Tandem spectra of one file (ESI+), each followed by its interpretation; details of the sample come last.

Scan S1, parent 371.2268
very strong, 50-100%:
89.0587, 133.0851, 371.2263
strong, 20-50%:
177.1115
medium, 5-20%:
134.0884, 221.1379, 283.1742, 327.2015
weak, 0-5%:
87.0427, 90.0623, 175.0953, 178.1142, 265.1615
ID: The ion is C16H35O9+. Likely class: Organooxygen compounds. Retention 161 s.
Annotated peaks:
- 87.0427: C4H7O2+
- 89.0587: C4H9O2+
- 133.0851: C6H13O3+
- 221.1379: C10H21O5+
- 283.1742: C12H27O7+ (loss of C4H8O2)
- 327.2015: C14H31O8+ (loss of C2H4O)
- 371.2263: precursor

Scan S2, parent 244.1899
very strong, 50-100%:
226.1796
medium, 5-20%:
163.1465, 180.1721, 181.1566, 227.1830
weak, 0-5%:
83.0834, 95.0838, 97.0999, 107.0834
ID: Ion C13H26NO3+, likely [M+H]+ of C13H25NO3; structure open. Retention 253 s.
Annotated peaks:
- 97.0999: C7H13+
- 163.1465: C12H19+ (loss of CH7NO3)
- 181.1566: C12H21O+ (loss of CH5NO2)
- 226.1796: C13H24NO2+ (loss of H2O)

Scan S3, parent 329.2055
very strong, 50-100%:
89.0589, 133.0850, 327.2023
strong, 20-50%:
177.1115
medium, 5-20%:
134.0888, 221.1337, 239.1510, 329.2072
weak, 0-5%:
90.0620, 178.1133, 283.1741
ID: No confident match or formula. Retention 154 s.

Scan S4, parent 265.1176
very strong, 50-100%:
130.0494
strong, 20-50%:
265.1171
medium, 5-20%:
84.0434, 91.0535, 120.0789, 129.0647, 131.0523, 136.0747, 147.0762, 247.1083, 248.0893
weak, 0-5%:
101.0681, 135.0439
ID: Putatively Phenylacetylglutamine (C13H16N2O4, [M+H]+): N=C(O)CCC(N=C(O)Cc1ccccc1)C(=O)O. Class: Carboxylic acids and derivatives. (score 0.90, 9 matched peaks). Retention 150 s.
Annotated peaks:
- 84.0434: C4H6NO+
- 91.0535: C7H7+ benzyl/tropylium
- 129.0647: C5H9N2O2+
- 130.0494: C5H8NO3+ from *C(CCC(=N)O)C(=O)O
- 136.0747: C8H10NO+ from *N=C(O)Cc1ccccc1
- 147.0762: C5H11N2O3+
- 248.0893: C13H14NO4+ (loss of NH3)
- 265.1171: precursor

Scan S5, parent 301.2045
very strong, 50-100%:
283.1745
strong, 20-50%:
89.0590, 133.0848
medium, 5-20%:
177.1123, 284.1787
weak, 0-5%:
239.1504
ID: Unknown. Retention 146 s.

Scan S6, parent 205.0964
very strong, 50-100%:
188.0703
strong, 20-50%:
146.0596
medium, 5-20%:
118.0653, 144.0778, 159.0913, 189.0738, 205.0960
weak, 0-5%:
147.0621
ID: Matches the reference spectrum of Tryptophan. Formula C11H12N2O2, ion [M+H]+, structure NC(Cc1c[nH]c2ccccc12)C(=O)O. The isomer O=C(O)CNCc1c[nH]c2ccccc12 fits about as well. Belongs to Organoheterocyclic compounds > Indoles and derivatives. Retention 127 s.
Annotated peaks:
- 118.0653: C8H8N+ (loss of C3H5NO2)
- 146.0596: C9H8NO+ (loss of C2H5NO)
- 159.0913: C10H11N2+ (loss of CH2O2)
- 188.0703: C11H10NO2+ (loss of NH3)
- 205.0960: precursor

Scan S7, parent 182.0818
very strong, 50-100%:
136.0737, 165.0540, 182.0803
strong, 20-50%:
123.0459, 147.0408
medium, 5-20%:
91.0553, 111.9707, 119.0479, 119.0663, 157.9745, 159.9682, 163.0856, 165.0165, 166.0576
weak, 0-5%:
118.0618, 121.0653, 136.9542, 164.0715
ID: Neutral formula C9H11NO3 ([M+H]+); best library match Tyrosine, SMILES NC(Cc1ccc(O)cc1)C(=O)O. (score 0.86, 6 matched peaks). Retention 38 s.
Annotated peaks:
- 119.0479: C8H7O+ (loss of CH5NO2)
- 165.0540: C9H9O3+ (loss of NH3)
- 182.0803: precursor

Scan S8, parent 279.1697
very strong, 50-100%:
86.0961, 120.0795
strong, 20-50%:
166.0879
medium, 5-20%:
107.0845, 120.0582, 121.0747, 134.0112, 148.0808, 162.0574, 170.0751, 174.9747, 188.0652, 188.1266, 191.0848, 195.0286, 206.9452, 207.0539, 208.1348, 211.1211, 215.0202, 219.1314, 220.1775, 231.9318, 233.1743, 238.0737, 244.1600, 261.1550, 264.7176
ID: Ion C15H23N2O3+, likely [M+H]+ of C15H22N2O3; structure open. Likely class: Carboxylic acids and derivatives. Retention 178 s.
Annotated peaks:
- 86.0961: C5H12N+
- 107.0845: C8H11+
- 120.0795: C8H10N+
- 121.0747: C7H9N2+
- 188.1266: C9H18NO3+ (loss of C6H5N)
- 211.1211: C14H15N2+ (loss of CH8O3)
Candidates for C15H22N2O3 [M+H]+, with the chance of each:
- H-Leu-Phe-OH, CC(C)CC(N)C(=O)NC(Cc1ccccc1)C(=O)O, p=0.24
- H-Ile-Phe, CCC(C)C(N)C(=O)NC(Cc1ccccc1)C(=O)O, p=0.03
- none of these, p=0.73

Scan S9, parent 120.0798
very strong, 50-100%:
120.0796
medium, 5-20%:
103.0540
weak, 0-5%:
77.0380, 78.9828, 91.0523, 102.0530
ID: The ion is C8H10N+. Retention 177 s.
Annotated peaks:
- 77.0380: C6H5+ (loss of C2H5N)
- 103.0540: C8H7+ (loss of NH3)
- 120.0796: precursor

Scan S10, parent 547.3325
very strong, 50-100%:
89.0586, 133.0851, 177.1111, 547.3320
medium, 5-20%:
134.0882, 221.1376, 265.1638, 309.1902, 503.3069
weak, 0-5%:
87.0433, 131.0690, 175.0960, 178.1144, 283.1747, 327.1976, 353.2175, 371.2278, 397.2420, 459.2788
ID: The ion is C24H51O13+. Likely class: Organooxygen compounds. Retention 184 s.
Annotated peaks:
- 87.0433: C4H7O2+
- 89.0586: C4H9O2+
- 131.0690: C6H11O3+
- 133.0851: C6H13O3+
- 175.0960: C8H15O4+
- 221.1376: C10H21O5+
- 265.1638: C12H25O6+
- 283.1747: C12H27O7+
- 309.1902: C14H29O7+
- 327.1976: C14H31O8+
- 459.2788: C20H43O11+ (loss of C4H8O2)
- 547.3320: precursor

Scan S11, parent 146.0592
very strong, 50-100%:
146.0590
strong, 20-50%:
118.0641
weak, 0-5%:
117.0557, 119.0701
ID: The ion is C9H8NO+. Retention 189 s.
Annotated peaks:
- 118.0641: C8H8N+ (loss of CO)
- 146.0590: precursor

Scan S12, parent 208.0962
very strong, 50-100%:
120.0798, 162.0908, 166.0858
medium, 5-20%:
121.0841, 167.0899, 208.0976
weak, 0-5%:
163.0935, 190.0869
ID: C11H13NO3, seen as [M+H]+. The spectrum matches N-acetylphenylalanine, C(c1ccccc1)C(NC(C)=O)C(=O)O (MSI level 2). Belongs to Organic acids and derivatives / Carboxylic acids and derivatives. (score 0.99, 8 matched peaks). Retention 176 s.
Annotated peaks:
- 120.0798: C8H10N+ phenylalanine immonium
- 162.0908: C10H12NO+ (loss of CH2O2)
- 166.0858: C9H12NO2+ (loss of C2H2O)
- 208.0976: precursor

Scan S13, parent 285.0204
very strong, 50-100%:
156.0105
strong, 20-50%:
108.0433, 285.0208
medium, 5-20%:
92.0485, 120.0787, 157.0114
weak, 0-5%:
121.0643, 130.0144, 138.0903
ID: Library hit: Sulfachloropyridazine; C10H9ClN4O2S; [M+H]+; S(=O)(=O)(Nc1ccc(Cl)nn1)c1ccc(N)cc1. The isomer Sulfaclozine (Nc1ccc(S(=O)(=O)Nc2cncc(Cl)n2)cc1) fits about as well. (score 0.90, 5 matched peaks). Retention 182 s.
Annotated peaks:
- 92.0485: C6H6N+
- 108.0433: C6H6NO+
- 156.0105: C6H6NO2S+
- 285.0208: precursor

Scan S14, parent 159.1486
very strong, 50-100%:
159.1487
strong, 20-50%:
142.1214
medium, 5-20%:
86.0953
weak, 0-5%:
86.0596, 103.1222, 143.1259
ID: [M+H]+ of C8H18N2O: C3:0 Cadaverine, CCC(=O)NCCCCCN. Retention 42 s.
Annotated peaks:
- 86.0596: C4H8NO+ from *CNC(=O)CC
- 86.0953: C5H12N+ from *CCCCCN
- 103.1222: C5H15N2+ from *NCCCCCN
- 142.1214: C8H16NO+ (loss of NH3)
- 159.1487: precursor
Candidates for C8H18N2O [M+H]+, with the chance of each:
- C3:0 Cadaverine, CCC(=O)NCCCCCN, p=0.97
- none of these, p=0.03

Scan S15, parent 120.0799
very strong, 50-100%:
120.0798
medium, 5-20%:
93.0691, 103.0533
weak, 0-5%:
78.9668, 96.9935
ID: The ion is C8H10N+. Retention 53 s.
Annotated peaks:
- 93.0691: C7H9+ (loss of HCN)
- 103.0533: C8H7+ (loss of NH3)
- 120.0798: precursor

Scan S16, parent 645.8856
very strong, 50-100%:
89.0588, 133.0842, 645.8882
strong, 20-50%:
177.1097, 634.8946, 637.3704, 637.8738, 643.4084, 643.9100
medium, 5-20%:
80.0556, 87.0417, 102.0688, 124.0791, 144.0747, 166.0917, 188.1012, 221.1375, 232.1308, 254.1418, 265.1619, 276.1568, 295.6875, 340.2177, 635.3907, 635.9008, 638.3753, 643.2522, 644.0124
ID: No confident match or formula. Retention 226 s.

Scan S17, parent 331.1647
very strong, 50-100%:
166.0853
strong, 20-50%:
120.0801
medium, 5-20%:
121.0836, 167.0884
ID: The ion is C18H23N2O4+. Likely class: Carboxylic acids and derivatives. Retention 61 s.
Annotated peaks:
- 120.0801: C8H10N+
- 166.0853: C9H12NO2+

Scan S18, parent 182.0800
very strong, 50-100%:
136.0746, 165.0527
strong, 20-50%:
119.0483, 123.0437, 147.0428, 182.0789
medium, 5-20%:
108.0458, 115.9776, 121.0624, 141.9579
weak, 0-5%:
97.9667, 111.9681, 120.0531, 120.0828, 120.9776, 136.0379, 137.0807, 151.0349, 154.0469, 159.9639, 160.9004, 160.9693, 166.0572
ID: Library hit: Tyrosine; C9H11NO3; [M+H]+; NC(Cc1ccc(O)cc1)C(=O)O. Class: Carboxylic acids and derivatives. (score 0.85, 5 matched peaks). Retention 35 s.
Annotated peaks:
- 119.0483: C8H7O+ (loss of CH5NO2)
- 123.0437: C7H7O2+ (loss of C2H5NO)
- 136.0746: C8H10NO+ (loss of CH2O2)
- 147.0428: C9H7O2+ (loss of H2O + NH3)
- 165.0527: C9H9O3+ (loss of NH3)
- 182.0789: precursor

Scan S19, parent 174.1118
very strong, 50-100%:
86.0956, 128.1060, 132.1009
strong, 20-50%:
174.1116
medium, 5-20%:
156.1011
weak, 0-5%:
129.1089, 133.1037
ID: [M+H]+, C8H15NO3, CC(=O)NC(CC(C)C)C(=O)O, N-acetyl-l-leucine [level 2] No standard was run, so an isomer is possible. (Carboxylic acids and derivatives). Retention 164 s.
Annotated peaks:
- 86.0956: C5H12N+ (loss of C3H4O3)
- 128.1060: C7H14NO+ (loss of CH2O2)
- 132.1009: C6H14NO2+ (loss of C2H2O)
- 156.1011: C8H14NO2+ (loss of H2O)
- 174.1116: precursor

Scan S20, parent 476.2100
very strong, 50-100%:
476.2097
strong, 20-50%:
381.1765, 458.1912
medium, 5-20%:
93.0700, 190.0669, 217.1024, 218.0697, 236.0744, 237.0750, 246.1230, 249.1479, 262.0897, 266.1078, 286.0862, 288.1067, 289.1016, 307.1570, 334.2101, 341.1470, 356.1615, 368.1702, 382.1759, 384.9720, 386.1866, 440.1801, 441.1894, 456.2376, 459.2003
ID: No annotation. Retention 202 s.

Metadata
Sample origin: Homo sapiens
MS platform: maXis impact HD
Method: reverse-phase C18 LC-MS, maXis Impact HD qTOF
Extract: 90% ethanol-water
Material: stool (fecal swab)
Project: American Gut Phase 1 - Metabolomics
Repository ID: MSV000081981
